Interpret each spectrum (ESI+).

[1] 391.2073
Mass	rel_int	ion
70.0654	8	C4H8N+
86.0965	12	C5H12N+
96.0443	3
110.0601	4	C6H8NO+
116.0706	25	C5H10NO2+
128.1068	4	C7H14NO+
149.0233	22	C8H5O3+
164.1070	16	C10H14NO+
170.0813	5	C8H12NO3+
194.0814	3
194.1169	3
210.1120	4
212.1280	21	C11H18NO3+ (loss of C6H13NO5)
213.1348	3
229.1545	12	C11H21N2O3+ (loss of C6H10O5)
230.1387	50	C11H20NO4+ (loss of C6H11NO4)
242.1022	10	C11H16NO5+ (loss of C6H15NO3)
307.1644	69	C16H23N2O4+ (loss of CH8O4)
308.1677	6
337.1760	5	C17H25N2O5+ (loss of 3 H2O)
355.1864	100	C17H27N2O6+ (loss of 2 H2O)
356.1908	8
373.1974	12	C17H29N2O7+ (loss of H2O)
391.2071	9	precursor
Call: C17H31N2O8+; most likely C17H30N2O8 as [M+H]+. No structure assigned. Class: Carboxylic acids and derivatives. (p = 0.97). Elutes at 1.5 min.
Structure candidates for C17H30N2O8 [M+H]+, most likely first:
CC(C)CC(NCC(=O)C(O)C(O)C(O)CO)C(=O)N1CCCC1C(=O)O (in silico): 0.15
not listed: 0.85

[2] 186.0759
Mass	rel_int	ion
55.9348	5
56.9652	9
60.0448	5	C2H6NO+ (loss of C6H6O3)
70.0654	3
84.0444	39	C4H6NO+ (loss of C4H6O3)
84.9597	29
85.0284	4
86.0964	7	C5H12N+ (loss of C3O4)
96.0443	5	C5H6NO+ (loss of C3H6O3)
97.0284	5	C5H5O2+ (loss of C3H7NO2)
98.0600	12	C5H8NO+ (loss of C3H4O3)
102.9702	6
105.9346	3
109.0285	4	C6H5O2+ (loss of C2H7NO2)
113.9636	4
114.0548	5	C5H8NO2+ (loss of C3H4O2)
123.9453	3
124.0393	11	C6H6NO2+ (loss of C2H6O2)
126.0549	100	C6H8NO2+ (loss of C2H4O2)
127.0388	5	C6H7O3+ (loss of C2H5NO)
127.0584	3
128.1070	5
128.9506	3
140.0706	4
140.1432	5
144.0654	25	C6H10NO3+ (loss of C2H2O)
145.1335	6
163.9403	4
168.0654	9	C8H10NO3+ (loss of H2O)
168.1383	5
186.0759	13	precursor
Call: Ion formula C8H12NO4+; adduct and structure open. (p = 1.00). Elutes at 1.7 min.
Structure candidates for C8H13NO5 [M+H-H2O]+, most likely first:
CC(=O)NC1C2OCC(O2)C(O)C1O: 0.17
not listed: 0.83

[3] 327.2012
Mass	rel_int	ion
70.0654	4
72.0811	4
86.0964	4
87.0442	5	C4H7O2+
89.0597	100	C4H9O2+
116.0706	5
133.0859	53
177.1124	10	C8H17O4+ (loss of C6H14O4)
226.9151	4
238.1049	5
256.1149	11
274.0607	4
283.1750	6	C12H27O7+ (loss of C2H4O)
298.9359	4
Call: [M+H]+ of C14H30O8: heptaethylene glycol, OCCOCCOCCOCCOCCOCCOCCO. Class: Organooxygen compounds. (p = 0.95). Elutes at 1.8 min.
Structure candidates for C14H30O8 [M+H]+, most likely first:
heptaethylene glycol, OCCOCCOCCOCCOCCOCCOCCO: 0.95
not listed: 0.05

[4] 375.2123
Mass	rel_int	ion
70.0654	12	C4H8N+
72.0810	3
86.0964	10	C5H12N+
89.0597	15	C4H9O2+
95.0491	8	C6H7O+
110.0600	7	C6H8NO+
114.0550	5	C5H8NO2+
116.0705	23	C5H10NO2+
122.0600	4
133.0858	10
134.0887	3
140.1069	7	C8H14NO+
170.0812	10	C8H12NO3+
178.1227	45	C11H16NO+ (loss of C6H15NO6)
180.1382	11	C11H18NO+ (loss of C6H13NO6)
184.0969	5	C9H14NO3+ (loss of C8H17NO4)
196.1331	11	C11H18NO2+ (loss of C6H13NO5)
208.0970	5
214.1437	66	C11H20NO3+ (loss of C6H11NO4)
215.1471	4
224.1284	9	C12H18NO3+ (loss of C5H13NO4)
226.1070	4
229.1546	9	C11H21N2O3+ (loss of C6H10O4)
321.1805	100	C17H25N2O4+ (loss of 3 H2O)
322.1839	9
329.2061	6	C16H29N2O5+ (loss of CH2O2)
339.1915	50	C17H27N2O5+ (loss of 2 H2O)
340.1952	5
357.2022	15	C17H29N2O6+ (loss of H2O)
Call: C17H31N2O7+; most likely C17H30N2O7 as [M+H]+. No structure assigned. Class: Carboxylic acids and derivatives. (p = 0.96). Elutes at 2.0 min.

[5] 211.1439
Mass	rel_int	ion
82.0652	42	C5H8N+ (loss of C6H11NO2)
84.0808	96	C5H10N+ (loss of C6H9NO2)
86.0965	3
94.0651	4
126.0437	6
130.0862	36	C6H12NO2+ (loss of C5H7N)
139.0515	23
146.0412	4
148.1120	100	C10H14N+ (loss of CH5NO2)
149.1156	5
152.0593	7
161.0647	38
166.1227	24	C10H16NO+ (loss of CH3NO)
174.0725	6
183.0777	53
190.0673	5
194.1171	3
211.1441	100	precursor
Call: C11H19N2O2+; most likely C11H18N2O2 as [M+H]+. No structure assigned. Class: Carboxylic acids and derivatives. (p = 0.97). Elutes at 2.4 min.

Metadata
Sample origin: Homo sapiens
Instrument: Q Exactive
Study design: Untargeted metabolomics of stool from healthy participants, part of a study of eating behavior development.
Extract: ethanol-water (9:1)
Material: stool
Method: C18 RP-UHPLC, Q Exactive, positive mode
Clinical group: healthy
Data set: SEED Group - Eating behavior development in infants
